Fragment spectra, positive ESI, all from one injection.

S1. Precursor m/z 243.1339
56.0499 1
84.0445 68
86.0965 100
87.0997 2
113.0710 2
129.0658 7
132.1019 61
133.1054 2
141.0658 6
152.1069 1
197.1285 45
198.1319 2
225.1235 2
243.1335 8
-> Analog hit: Pyroglutamylvaline | CC(C)C(NC(=O)C1CCC(=O)N1)C(=O)O | [M+H]+ | delta +14.0157 | +CH2. Formula C11H18N2O4, [M+H]+. Most simply one more CH2 (methylated form or homolog), position undetermined. Treat the relationship as a lead only. Eluted at 0.6 min.
Peaks:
- 243.1335 C11H19N2O4+ (precursor)
- 225.1235 C11H17N2O3+
- 197.1285 C10H17N2O2+
- 152.1069 C9H14NO+
- 132.1019 C6H14NO2+
- 129.0658 C5H9N2O2+
- 86.0965 C5H12N+
- 84.0445 C4H6NO+
- 56.0499 C3H6N+

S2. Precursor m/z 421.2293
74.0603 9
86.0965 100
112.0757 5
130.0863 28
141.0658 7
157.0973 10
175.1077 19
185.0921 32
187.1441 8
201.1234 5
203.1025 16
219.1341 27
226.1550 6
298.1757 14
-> Likely formula C17H32N4O8 ([M+H]+, ion C17H33N4O8+). Likely class: Polypeptides. Eluted at 0.5 min.
Peaks:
- 298.1757 C14H24N3O4+
- 226.1550 C11H20N3O2+
- 219.1341 C9H19N2O4+
- 203.1025 C8H15N2O4+
- 201.1234 C9H17N2O3+
- 187.1441 C9H19N2O2+
- 185.0921 C8H13N2O3+
- 175.1077 C7H15N2O3+
- 157.0973 C7H13N2O2+
- 141.0658 C6H9N2O2+
- 130.0863 C6H12NO2+
- 112.0757 C6H10NO+
- 86.0965 C5H12N+
- 74.0603 C3H8NO+
Possible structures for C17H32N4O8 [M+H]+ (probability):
- CC(C)CC(NC(=O)C(NC(=O)C(N)C(C)O)C(C)O)C(=O)NC(CO)C(=O)O (in silico) (0.09)
- CCC(C)C(NC(=O)C(NC(=O)C(N)C(C)O)C(C)O)C(=O)NC(CO)C(=O)O (in silico) (0.04)
- not listed (0.87)

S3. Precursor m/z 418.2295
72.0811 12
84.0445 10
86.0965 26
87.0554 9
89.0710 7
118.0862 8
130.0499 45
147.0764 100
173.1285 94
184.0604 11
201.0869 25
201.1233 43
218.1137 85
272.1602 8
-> Likely formula C17H31N5O7 ([M+H]+, ion C17H32N5O7+). Likely class: Polypeptides. Eluted at 0.5 min.
Peaks:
- 272.1602 C12H22N3O4+
- 218.1137 C8H16N3O4+
- 201.1233 C9H17N2O3+
- 201.0869 C8H13N2O4+
- 184.0604 C8H10NO4+
- 173.1285 C8H17N2O2+
- 147.0764 C5H11N2O3+
- 130.0499 C5H8NO3+
- 118.0862 C5H12NO2+
- 89.0710 C3H9N2O+
- 87.0554 C3H7N2O+
- 86.0965 C5H12N+
- 84.0445 C4H6NO+
- 72.0811 C4H10N+
Possible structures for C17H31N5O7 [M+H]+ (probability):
- CCC(C)C(NC(=O)C(N)CO)C(=O)NC(C)C(=O)NC(CCC(N)=O)C(=O)O (in silico) (0.07)
- CC(C)CC(NC(=O)C(N)CO)C(=O)NC(C)C(=O)NC(CCC(N)=O)C(=O)O (in silico) (0.06)
- not listed (0.87)

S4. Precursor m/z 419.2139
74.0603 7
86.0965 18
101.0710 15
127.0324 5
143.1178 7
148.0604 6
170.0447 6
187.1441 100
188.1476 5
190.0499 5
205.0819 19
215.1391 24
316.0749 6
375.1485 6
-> Likely formula C17H30N4O8 ([M+H]+, ion C17H31N4O8+). Likely class: Polypeptides. Eluted at 0.6 min.
Peaks:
- 215.1391 C10H19N2O3+
- 205.0819 C7H13N2O5+
- 190.0499 C10H8NO3+
- 187.1441 C9H19N2O2+
- 170.0447 C7H8NO4+
- 148.0604 C5H10NO4+
- 143.1178 C7H15N2O+
- 101.0710 C4H9N2O+
- 86.0965 C5H12N+
- 74.0603 C3H8NO+
Possible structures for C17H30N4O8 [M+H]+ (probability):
- CC(C)CC(NC(=O)C(N)C(C)O)C(=O)NCC(=O)NC(CCC(=O)O)C(=O)O (in silico) (0.08)
- CCC(C)C(NC(=O)C(N)C(C)O)C(=O)NCC(=O)NC(CCC(=O)O)C(=O)O (in silico) (0.03)
- not listed (0.89)

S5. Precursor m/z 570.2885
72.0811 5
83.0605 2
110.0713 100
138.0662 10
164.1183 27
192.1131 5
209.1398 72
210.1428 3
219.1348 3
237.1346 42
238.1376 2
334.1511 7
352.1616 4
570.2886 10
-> Likely formula C24H39N7O9 ([M+H]+, ion C24H40N7O9+). Likely class: Polypeptides. Eluted at 1.0 min.
Peaks:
- 570.2886 C24H40N7O9+ (precursor)
- 237.1346 C11H17N4O2+
- 209.1398 C10H17N4O+
- 192.1131 C10H14N3O+
- 164.1183 C9H14N3+
- 138.0662 C6H8N3O+
- 110.0713 C5H8N3+
- 72.0811 C4H10N+

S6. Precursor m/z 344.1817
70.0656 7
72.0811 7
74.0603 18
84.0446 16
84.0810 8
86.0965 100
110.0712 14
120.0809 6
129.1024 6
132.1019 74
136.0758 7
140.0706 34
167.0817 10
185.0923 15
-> Ion formula C15H26N3O6+; adduct and structure open. Eluted at 1.1 min.
Peaks:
- 185.0923 C8H13N2O3+
- 167.0817 C8H11N2O2+
- 140.0706 C7H10NO2+
- 136.0758 C8H10NO+
- 132.1019 C6H14NO2+
- 129.1024 C6H13N2O+
- 120.0809 C8H10N+
- 110.0712 C5H8N3+
- 86.0965 C5H12N+
- 84.0810 C5H10N+
- 84.0446 C4H6NO+
- 74.0603 C3H8NO+
- 72.0811 C4H10N+
- 70.0656 C4H8N+

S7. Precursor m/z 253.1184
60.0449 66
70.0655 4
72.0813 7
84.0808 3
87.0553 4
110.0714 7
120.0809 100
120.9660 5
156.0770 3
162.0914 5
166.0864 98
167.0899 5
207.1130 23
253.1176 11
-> C12H16N2O4, seen as [M+H]+. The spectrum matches Ser-phe, NC(CO)C(=O)NC(Cc1ccccc1)C(=O)O (MSI level 2). (Carboxylic acids and derivatives). Eluted at 0.8 min.
Peaks:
- 253.1176 C12H17N2O4+ (precursor)
- 207.1130 C11H15N2O2+
- 166.0864 C9H12NO2+ from *NC(Cc1ccccc1)C(=O)O
- 162.0914 C10H12NO+
- 120.0809 C8H10N+ phenylalanine immonium
- 87.0553 C3H7N2O+
- 84.0808 C5H10N+
- 72.0813 C4H10N+
- 70.0655 C4H8N+
- 60.0449 C2H6NO+

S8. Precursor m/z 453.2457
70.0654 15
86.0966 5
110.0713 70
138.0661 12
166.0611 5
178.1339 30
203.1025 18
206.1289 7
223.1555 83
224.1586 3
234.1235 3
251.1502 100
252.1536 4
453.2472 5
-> Likely formula C20H32N6O6 ([M+H]+, ion C20H33N6O6+). Likely class: Polypeptides. Eluted at 0.5 min.
Peaks:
- 453.2472 C20H33N6O6+ (precursor)
- 251.1502 C12H19N4O2+
- 223.1555 C11H19N4O+
- 206.1289 C11H16N3O+
- 203.1025 C8H15N2O4+
- 178.1339 C10H16N3+
- 166.0611 C7H8N3O2+
- 138.0661 C6H8N3O+
- 110.0713 C5H8N3+
- 86.0966 C5H12N+
- 70.0654 C4H8N+

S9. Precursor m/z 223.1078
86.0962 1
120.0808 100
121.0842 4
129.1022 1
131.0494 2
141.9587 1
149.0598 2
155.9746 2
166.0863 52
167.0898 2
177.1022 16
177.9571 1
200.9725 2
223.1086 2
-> Level 2: Glycyl-L-phenylalanine | C11H14N2O3 | [M+H]+ | c1cccc(CC(NC(=O)CN)C(=O)O)c1. (Organic acids and derivatives / Carboxylic acids and derivatives). Eluted at 0.8 min.
Peaks:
- 223.1086 C11H15N2O3+ (precursor)
- 177.1022 C10H13N2O+
- 166.0863 C9H12NO2+ from *NC(Cc1ccccc1)C(=O)O
- 149.0598 C9H9O2+ from *C(Cc1ccccc1)C(=O)O
- 131.0494 C9H7O+
- 120.0808 C8H10N+ phenylalanine immonium

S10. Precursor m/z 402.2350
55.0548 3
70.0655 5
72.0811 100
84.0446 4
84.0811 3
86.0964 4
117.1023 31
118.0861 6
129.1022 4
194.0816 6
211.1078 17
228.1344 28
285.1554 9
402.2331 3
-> Likely formula C17H31N5O6 ([M+H]+, ion C17H32N5O6+). Likely class: Polypeptides. Eluted at 0.7 min.
Peaks:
- 402.2331 C17H32N5O6+ (precursor)
- 285.1554 C12H21N4O4+
- 228.1344 C10H18N3O3+
- 211.1078 C10H15N2O3+
- 194.0816 C10H12NO3+
- 118.0861 C5H12NO2+
- 117.1023 C5H13N2O+
- 86.0964 C5H12N+
- 84.0446 C4H6NO+
- 72.0811 C4H10N+
- 70.0655 C4H8N+
Possible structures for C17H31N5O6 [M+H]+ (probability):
- CC(C)C(N)C(=O)NC(CCC(N)=O)C(=O)NCC(=O)NC(C(=O)O)C(C)C (in silico) (0.23)
- not listed (0.77)

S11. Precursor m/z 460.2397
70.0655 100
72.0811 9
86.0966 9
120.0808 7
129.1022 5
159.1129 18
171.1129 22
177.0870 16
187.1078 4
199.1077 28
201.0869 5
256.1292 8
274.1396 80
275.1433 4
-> Likely formula C19H33N5O8 ([M+H]+, ion C19H34N5O8+). Likely class: Polypeptides. Eluted at 0.5 min.
Peaks:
- 274.1396 C11H20N3O5+
- 256.1292 C11H18N3O4+
- 201.0869 C8H13N2O4+
- 199.1077 C9H15N2O3+
- 177.0870 C6H13N2O4+
- 171.1129 C8H15N2O2+
- 159.1129 C7H15N2O2+
- 129.1022 C6H13N2O+
- 120.0808 C8H10N+
- 86.0966 C5H12N+
- 72.0811 C4H10N+
- 70.0655 C4H8N+
Possible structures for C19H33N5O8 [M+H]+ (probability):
- CC(C)C(NC(=O)C(N)CO)C(=O)N1CCCC1C(=O)NC(C(=O)NCC(=O)O)C(C)O (in silico) (0.15)
- not listed (0.85)

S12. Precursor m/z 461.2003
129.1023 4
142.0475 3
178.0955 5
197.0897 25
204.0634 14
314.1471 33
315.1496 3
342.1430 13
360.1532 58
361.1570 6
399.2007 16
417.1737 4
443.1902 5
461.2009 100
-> Likely formula C20H30N4O7 ([M+Na]+, ion C20H30N4NaO7+). Likely class: Polypeptides. Eluted at 0.9 min.
Peaks:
- 461.2009 C20H30N4NaO7+ (precursor)
- 443.1902 C20H28N4NaO6+
- 417.1737 C18H26N4NaO6+
- 399.2007 C19H28N4NaO4+
- 360.1532 C16H23N3NaO5+
- 342.1430 C16H21N3NaO4+
- 314.1471 C15H21N3NaO3+
- 204.0634 C9H11NNaO3+
- 197.0897 C7H14N2NaO3+
- 178.0955 C7H13N3NaO+
- 142.0475 C4H9NNaO3+
- 129.1023 C6H13N2O+
Possible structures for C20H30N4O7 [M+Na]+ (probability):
- CC(C)C(NC(=O)CN)C(=O)NC(Cc1ccc(O)cc1)C(=O)NC(C(=O)O)C(C)O (in silico) (0.19)
- not listed (0.81)

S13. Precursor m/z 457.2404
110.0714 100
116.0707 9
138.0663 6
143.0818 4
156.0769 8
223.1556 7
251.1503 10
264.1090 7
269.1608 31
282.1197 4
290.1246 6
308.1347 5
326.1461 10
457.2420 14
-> Likely formula C19H32N6O7 ([M+H]+, ion C19H33N6O7+). Likely class: Polypeptides. Eluted at 0.5 min.
Peaks:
- 457.2420 C19H33N6O7+ (precursor)
- 326.1461 C13H20N5O5+
- 308.1347 C13H18N5O4+
- 290.1246 C12H20NO7+
- 269.1608 C12H21N4O3+
- 264.1090 C11H14N5O3+
- 251.1503 C12H19N4O2+
- 223.1556 C11H19N4O+
- 156.0769 C6H10N3O2+
- 138.0663 C6H8N3O+
- 116.0707 C5H10NO2+
- 110.0714 C5H8N3+
Possible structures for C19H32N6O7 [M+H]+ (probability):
- CCC(C)C(NC(=O)C(Cc1cnc[nH]1)NC(=O)C(NC(=O)C(N)CO)C(C)O)C(=O)O (in silico) (0.11)
- CC(C)CC(NC(=O)C(Cc1cnc[nH]1)NC(=O)C(NC(=O)C(N)CO)C(C)O)C(=O)O (in silico) (0.10)
- not listed (0.79)

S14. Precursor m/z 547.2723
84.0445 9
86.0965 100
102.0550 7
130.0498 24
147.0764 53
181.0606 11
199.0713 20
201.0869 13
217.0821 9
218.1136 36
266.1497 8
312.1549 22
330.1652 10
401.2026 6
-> Likely formula C22H38N6O10 ([M+H]+, ion C22H39N6O10+). Likely class: Polypeptides. Eluted at 0.6 min.
Peaks:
- 401.2026 C17H29N4O7+
- 330.1652 C14H24N3O6+
- 312.1549 C14H22N3O5+
- 266.1497 C13H20N3O3+
- 218.1136 C8H16N3O4+
- 217.0821 C8H13N2O5+
- 201.0869 C8H13N2O4+
- 199.0713 C8H11N2O4+
- 181.0606 C8H9N2O3+
- 147.0764 C5H11N2O3+
- 130.0498 C5H8NO3+
- 102.0550 C4H8NO2+
- 86.0965 C5H12N+
- 84.0445 C4H6NO+

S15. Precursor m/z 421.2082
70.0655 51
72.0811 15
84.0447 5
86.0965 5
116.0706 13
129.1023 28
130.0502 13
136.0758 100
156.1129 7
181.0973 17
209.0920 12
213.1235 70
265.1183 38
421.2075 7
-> Likely formula C20H28N4O6 ([M+H]+, ion C20H29N4O6+). Eluted at 0.9 min.
Peaks:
- 421.2075 C20H29N4O6+ (precursor)
- 265.1183 C13H17N2O4+
- 213.1235 C10H17N2O3+
- 209.0920 C10H13N2O3+
- 181.0973 C9H13N2O2+
- 156.1129 C7H14N3O+
- 136.0758 C8H10NO+
- 130.0502 C5H8NO3+
- 129.1023 C6H13N2O+
- 116.0706 C5H10NO2+
- 86.0965 C5H12N+
- 84.0447 C4H6NO+
- 72.0811 C4H10N+
- 70.0655 C4H8N+

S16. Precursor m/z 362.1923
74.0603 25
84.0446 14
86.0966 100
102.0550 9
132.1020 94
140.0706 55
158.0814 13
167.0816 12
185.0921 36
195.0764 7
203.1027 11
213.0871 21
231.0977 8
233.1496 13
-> Likely formula C15H27N3O7 ([M+H]+, ion C15H28N3O7+). Eluted at 1.0 min.
Peaks:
- 233.1496 C10H21N2O4+
- 231.0977 C9H15N2O5+
- 213.0871 C9H13N2O4+
- 203.1027 C8H15N2O4+
- 195.0764 C9H11N2O3+
- 185.0921 C8H13N2O3+
- 167.0816 C8H11N2O2+
- 158.0814 C7H12NO3+
- 140.0706 C7H10NO2+
- 132.1020 C6H14NO2+
- 102.0550 C4H8NO2+
- 86.0966 C5H12N+
- 84.0446 C4H6NO+
- 74.0603 C3H8NO+
Possible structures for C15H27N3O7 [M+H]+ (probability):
- Glu-Thr-Leu, CC(C)CC(NC(=O)C(NC(=O)C(N)CCC(=O)O)C(C)O)C(=O)O (0.07)
- Glu-Thr-Ile, CCC(C)C(NC(=O)C(NC(=O)C(N)CCC(=O)O)C(C)O)C(=O)O (0.04)
- not listed (0.89)

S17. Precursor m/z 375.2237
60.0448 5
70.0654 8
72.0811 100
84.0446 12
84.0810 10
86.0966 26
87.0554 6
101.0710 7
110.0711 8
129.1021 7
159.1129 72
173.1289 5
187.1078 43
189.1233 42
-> Likely formula C16H30N4O6 ([M+H]+, ion C16H31N4O6+). Eluted at 0.7 min.
Peaks:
- 189.1233 C8H17N2O3+
- 187.1078 C8H15N2O3+
- 173.1289 C8H17N2O2+
- 159.1129 C7H15N2O2+
- 129.1021 C6H13N2O+
- 110.0711 C5H8N3+
- 101.0710 C4H9N2O+
- 87.0554 C3H7N2O+
- 86.0966 C5H12N+
- 84.0810 C5H10N+
- 84.0446 C4H6NO+
- 72.0811 C4H10N+
- 70.0654 C4H8N+
- 60.0448 C2H6NO+

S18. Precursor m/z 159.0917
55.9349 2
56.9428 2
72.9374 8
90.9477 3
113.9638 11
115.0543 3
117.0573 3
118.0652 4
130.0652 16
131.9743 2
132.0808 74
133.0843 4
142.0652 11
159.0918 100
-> Ion formula C10H11N2+; adduct and structure open. Eluted at 0.9 min.
Peaks:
- 159.0918 C10H11N2+ (precursor)
- 142.0652 C10H8N+
- 132.0808 C9H10N+
- 130.0652 C9H8N+
- 118.0652 C8H8N+
- 115.0543 C9H7+

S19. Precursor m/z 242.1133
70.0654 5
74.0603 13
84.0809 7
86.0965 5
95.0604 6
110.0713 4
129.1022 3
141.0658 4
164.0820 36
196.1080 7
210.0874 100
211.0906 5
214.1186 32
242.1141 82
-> Likely formula C10H15N3O4 ([M+H]+, ion C10H16N3O4+). Eluted at 0.5 min.
Peaks:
- 242.1141 C10H16N3O4+ (precursor)
- 214.1186 C9H16N3O3+
- 210.0874 C9H12N3O3+
- 196.1080 C9H14N3O2+
- 164.0820 C8H10N3O+
- 141.0658 C6H9N2O2+
- 95.0604 C5H7N2+
- 86.0965 C5H12N+
- 84.0809 C5H10N+
- 74.0603 C3H8NO+
- 70.0654 C4H8N+
Possible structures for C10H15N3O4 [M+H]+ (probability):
- COCCC(=O)NC(Cc1cnc[nH]1)C(=O)O (0.34)
- 2-imino-3-methylene-5-(carboxy-threoninyl)pyrrolidine, C=C1CC(C(=O)NC(C(=O)O)C(C)O)NC1=N (0.04)
- not listed (0.62)

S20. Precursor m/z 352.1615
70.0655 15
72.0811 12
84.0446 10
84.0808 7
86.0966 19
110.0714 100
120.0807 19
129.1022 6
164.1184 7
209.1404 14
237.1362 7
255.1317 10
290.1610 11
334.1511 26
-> Ion formula C15H22N5O5+; adduct and structure open. Eluted at 1.0 min.
Peaks:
- 334.1511 C15H20N5O4+
- 290.1610 C14H20N5O2+
- 209.1404 C10H17N4O+
- 164.1184 C9H14N3+
- 129.1022 C6H13N2O+
- 120.0807 C8H10N+
- 110.0714 C5H8N3+
- 86.0966 C5H12N+
- 84.0808 C5H10N+
- 84.0446 C4H6NO+
- 72.0811 C4H10N+
- 70.0655 C4H8N+

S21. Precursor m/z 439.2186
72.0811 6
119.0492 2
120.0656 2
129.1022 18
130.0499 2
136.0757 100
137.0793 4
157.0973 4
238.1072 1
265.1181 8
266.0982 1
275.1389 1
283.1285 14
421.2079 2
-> Likely formula C20H30N4O7 ([M+H]+, ion C20H31N4O7+). Likely class: Polypeptides. This ion alone may not settle the call. Eluted at 0.9 min.
Peaks:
- 283.1285 C13H19N2O5+
- 265.1181 C13H17N2O4+
- 157.0973 C7H13N2O2+
- 136.0757 C8H10NO+
- 129.1022 C6H13N2O+
- 72.0811 C4H10N+

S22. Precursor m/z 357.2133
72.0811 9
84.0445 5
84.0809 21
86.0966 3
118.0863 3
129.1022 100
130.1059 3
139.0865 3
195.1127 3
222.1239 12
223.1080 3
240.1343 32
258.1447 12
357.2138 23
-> Ion formula C16H29N4O5+; adduct and structure open. Eluted at 0.6 min.
Peaks:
- 357.2138 C16H29N4O5+ (precursor)
- 258.1447 C11H20N3O4+
- 240.1343 C11H18N3O3+
- 222.1239 C11H16N3O2+
- 129.1022 C6H13N2O+
- 84.0809 C5H10N+
- 84.0445 C4H6NO+
- 72.0811 C4H10N+
Possible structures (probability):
- Glu-Lys-Val, CC(C)C(NC(=O)C(CCCCN)NC(=O)C(N)CCC(=O)O)C(=O)O as [M+H-H2O]+ (0.17)
- CC(C)C(NC(=O)C(CCCCN)NC(=O)C1CCC(=O)N1)C(=O)O as [M+H]+ (in silico) (0.11)
- not listed (0.72)

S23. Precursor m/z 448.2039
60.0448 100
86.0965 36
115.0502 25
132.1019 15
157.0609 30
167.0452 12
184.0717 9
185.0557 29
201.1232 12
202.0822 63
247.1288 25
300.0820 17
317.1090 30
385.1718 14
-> Likely formula C17H29N5O9 ([M+H]+, ion C17H30N5O9+). Eluted at 0.7 min.
Peaks:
- 385.1718 C16H25N4O7+
- 317.1090 C11H17N4O7+
- 300.0820 C11H14N3O7+
- 247.1288 C10H19N2O5+
- 202.0822 C7H12N3O4+
- 201.1232 C9H17N2O3+
- 185.0557 C7H9N2O4+
- 184.0717 C7H10N3O3+
- 167.0452 C7H7N2O3+
- 157.0609 C6H9N2O3+
- 132.1019 C6H14NO2+
- 115.0502 C4H7N2O2+
- 86.0965 C5H12N+
- 60.0448 C2H6NO+
Possible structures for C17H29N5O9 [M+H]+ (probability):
- CC(C)CC(NC(=O)C(CC(=O)O)NC(=O)C(CC(N)=O)NC(=O)C(N)CO)C(=O)O (in silico) (0.13)
- CCC(C)C(NC(=O)C(CC(=O)O)NC(=O)C(CC(N)=O)NC(=O)C(N)CO)C(=O)O (in silico) (0.04)
- not listed (0.83)

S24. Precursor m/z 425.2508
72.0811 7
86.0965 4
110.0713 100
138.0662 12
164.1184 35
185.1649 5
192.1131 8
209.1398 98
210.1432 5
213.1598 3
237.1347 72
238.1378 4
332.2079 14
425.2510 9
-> Likely formula C19H32N6O5 ([M+H]+, ion C19H33N6O5+). Likely class: Polypeptides. Eluted at 0.5 min.
Peaks:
- 425.2510 C19H33N6O5+ (precursor)
- 332.2079 C17H26N5O2+
- 237.1347 C11H17N4O2+
- 209.1398 C10H17N4O+
- 192.1131 C10H14N3O+
- 185.1649 C10H21N2O+
- 164.1184 C9H14N3+
- 138.0662 C6H8N3O+
- 110.0713 C5H8N3+
- 86.0965 C5H12N+
- 72.0811 C4H10N+
Possible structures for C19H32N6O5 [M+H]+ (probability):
- CC(C)CC(NC(=O)C(NC(=O)C(N)Cc1cnc[nH]1)C(C)C)C(=O)NCC(=O)O (in silico) (0.14)
- CCC(C)C(NC(=O)C(NC(=O)C(N)Cc1cnc[nH]1)C(C)C)C(=O)NCC(=O)O (in silico) (0.05)
- not listed (0.81)

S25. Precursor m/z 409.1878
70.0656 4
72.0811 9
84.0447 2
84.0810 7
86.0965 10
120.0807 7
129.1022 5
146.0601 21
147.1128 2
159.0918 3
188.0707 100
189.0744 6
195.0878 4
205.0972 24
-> Ion formula C22H25N4O4+; adduct and structure open. Eluted at 0.9 min.
Peaks:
- 205.0972 C11H13N2O2+
- 188.0707 C11H10NO2+
- 146.0601 C9H8NO+
- 129.1022 C6H13N2O+
- 120.0807 C8H10N+
- 86.0965 C5H12N+
- 84.0810 C5H10N+
- 72.0811 C4H10N+
- 70.0656 C4H8N+
Possible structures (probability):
- Tryptophan, NC(Cc1c[nH]c2ccccc12)C(=O)O as [2M+H]+ (0.30)
- NCC(=O)NC(Cc1ccccc1)C(=O)NC(Cc1c[nH]c2ccccc12)C(=O)O as [M+H]+ (0.08)
- not listed (0.62)

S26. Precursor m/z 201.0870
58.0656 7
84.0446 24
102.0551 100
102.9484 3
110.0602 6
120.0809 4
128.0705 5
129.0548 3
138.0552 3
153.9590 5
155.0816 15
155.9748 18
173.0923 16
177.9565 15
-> Ion formula C8H13N2O4+; adduct and structure open. Likely class: Carboxylic acids and derivatives. Eluted at 1.1 min.
Peaks:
- 173.0923 C7H13N2O3+
- 155.0816 C7H11N2O2+
- 128.0705 C6H10NO2+
- 110.0602 C6H8NO+
- 102.0551 C4H8NO2+
- 84.0446 C4H6NO+
- 58.0656 C3H8N+

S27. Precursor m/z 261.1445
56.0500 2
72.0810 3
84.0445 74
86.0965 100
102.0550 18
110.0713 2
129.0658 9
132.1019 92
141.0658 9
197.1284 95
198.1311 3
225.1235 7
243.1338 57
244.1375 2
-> Likely formula C11H20N2O5 ([M+H]+, ion C11H21N2O5+). Likely class: Carboxylic acids and derivatives. Eluted at 0.6 min.
Peaks:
- 243.1338 C11H19N2O4+
- 225.1235 C11H17N2O3+
- 197.1284 C10H17N2O2+
- 141.0658 C6H9N2O2+
- 132.1019 C6H14NO2+
- 129.0658 C5H9N2O2+
- 102.0550 C4H8NO2+
- 86.0965 C5H12N+
- 84.0445 C4H6NO+
Possible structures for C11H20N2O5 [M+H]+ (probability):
- glutamylisoleucine, CCC(C)C(NC(=O)C(N)CCC(=O)O)C(=O)O (0.43)
- Glu-Leu, CC(C)CC(NC(=O)C(N)CCC(=O)O)C(=O)O (0.03)
- gamma-Glu-Ile, CCC(C)C(NC(=O)CCC(N)C(=O)O)C(=O)O (0.03)
- not listed (0.51)

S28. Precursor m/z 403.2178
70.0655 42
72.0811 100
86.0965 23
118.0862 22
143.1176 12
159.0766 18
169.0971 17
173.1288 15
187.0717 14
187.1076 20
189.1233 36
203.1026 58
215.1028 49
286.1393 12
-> Likely formula C17H30N4O7 ([M+H]+, ion C17H31N4O7+). Eluted at 0.9 min.
Peaks:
- 286.1393 C12H20N3O5+
- 215.1028 C9H15N2O4+
- 203.1026 C8H15N2O4+
- 189.1233 C8H17N2O3+
- 187.1076 C8H15N2O3+
- 187.0717 C7H11N2O4+
- 173.1288 C8H17N2O2+
- 169.0971 C8H13N2O2+
- 159.0766 C6H11N2O3+
- 143.1176 C7H15N2O+
- 118.0862 C5H12NO2+
- 86.0965 C5H12N+
- 72.0811 C4H10N+
- 70.0655 C4H8N+

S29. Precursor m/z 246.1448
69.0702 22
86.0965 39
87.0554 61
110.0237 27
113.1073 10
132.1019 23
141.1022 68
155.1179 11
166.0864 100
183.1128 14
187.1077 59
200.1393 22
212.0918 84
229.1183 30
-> Likely formula C10H19N3O4 ([M+H]+, ion C10H20N3O4+). Likely class: Carboxylic acids and derivatives. Eluted at 0.6 min.
Peaks:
- 229.1183 C10H17N2O4+
- 200.1393 C9H18N3O2+
- 187.1077 C8H15N2O3+
- 183.1128 C9H15N2O2+
- 166.0864 C9H12NO2+
- 155.1179 C8H15N2O+
- 141.1022 C7H13N2O+
- 132.1019 C6H14NO2+
- 113.1073 C6H13N2+
- 110.0237 C5H4NO2+
- 87.0554 C3H7N2O+
- 86.0965 C5H12N+
- 69.0702 C5H9+
Possible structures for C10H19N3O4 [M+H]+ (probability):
- Asparaginyl-Isoleucine, CCC(C)C(NC(=O)C(N)CC(N)=O)C(=O)O (0.18)
- Asn-Leu, CC(C)CC(NC(=O)C(N)CC(N)=O)C(=O)O (0.04)
- not listed (0.78)

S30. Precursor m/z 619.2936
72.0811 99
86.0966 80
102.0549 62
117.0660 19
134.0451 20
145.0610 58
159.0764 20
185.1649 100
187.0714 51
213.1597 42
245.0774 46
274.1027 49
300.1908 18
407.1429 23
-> Likely formula C25H42N6O12 ([M+H]+, ion C25H43N6O12+). Likely class: Polypeptides. Eluted at 0.7 min.
Peaks:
- 407.1429 C16H25NO11+•
- 274.1027 C10H16N3O6+
- 213.1597 C11H21N2O2+
- 187.0714 C7H11N2O4+
- 185.1649 C10H21N2O+
- 159.0764 C6H11N2O3+
- 145.0610 C5H9N2O3+
- 134.0451 C4H8NO4+
- 117.0660 C4H9N2O2+
- 102.0549 C4H8NO2+
- 86.0966 C5H12N+
- 72.0811 C4H10N+

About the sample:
Species: Mus musculus
Acquired on: Q Exactive
Study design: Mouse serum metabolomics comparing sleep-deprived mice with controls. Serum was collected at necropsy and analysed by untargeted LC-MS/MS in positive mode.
Treatment: control (no sleep deprivation)
Method: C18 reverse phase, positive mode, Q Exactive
Strain: C57BL/6N
Extract: methanol-water (4:1)
Material: serum
Health: healthy
Study: ONR Primary - plasma
